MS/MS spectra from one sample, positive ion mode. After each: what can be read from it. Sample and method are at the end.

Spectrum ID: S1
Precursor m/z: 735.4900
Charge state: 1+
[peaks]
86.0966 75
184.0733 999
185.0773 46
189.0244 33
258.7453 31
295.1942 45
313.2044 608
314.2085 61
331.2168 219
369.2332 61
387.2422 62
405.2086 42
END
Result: Unassigned. It comes off at 7.7 min.

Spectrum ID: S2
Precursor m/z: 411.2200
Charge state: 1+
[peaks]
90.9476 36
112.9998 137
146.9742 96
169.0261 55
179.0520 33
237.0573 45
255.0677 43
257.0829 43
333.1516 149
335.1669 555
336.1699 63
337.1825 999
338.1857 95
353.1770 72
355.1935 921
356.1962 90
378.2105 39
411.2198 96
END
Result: Unassigned. It comes off at 7.8 min.

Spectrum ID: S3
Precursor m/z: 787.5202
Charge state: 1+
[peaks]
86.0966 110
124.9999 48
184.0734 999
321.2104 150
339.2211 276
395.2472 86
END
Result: No confident match or formula. It comes off at 7.9 min.

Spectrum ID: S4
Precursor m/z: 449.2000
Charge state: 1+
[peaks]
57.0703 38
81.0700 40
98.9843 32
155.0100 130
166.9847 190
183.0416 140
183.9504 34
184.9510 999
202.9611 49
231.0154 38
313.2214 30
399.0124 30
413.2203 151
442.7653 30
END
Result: Unknown. It comes off at 7.9 min.

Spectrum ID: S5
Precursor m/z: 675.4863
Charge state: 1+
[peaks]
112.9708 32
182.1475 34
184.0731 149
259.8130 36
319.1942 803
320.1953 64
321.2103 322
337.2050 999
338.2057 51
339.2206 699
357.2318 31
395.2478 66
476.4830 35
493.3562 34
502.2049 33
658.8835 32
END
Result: Not annotated. It comes off at 7.9 min.

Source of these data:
Organism or sample type: Mus musculus
Acquired on: Q Exactive
Extract: methanol-water (1:1)
Method: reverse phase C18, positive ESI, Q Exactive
Dataset: ABX 3D Mouse Plates 1-16
Tags: 3DMouse
Accession: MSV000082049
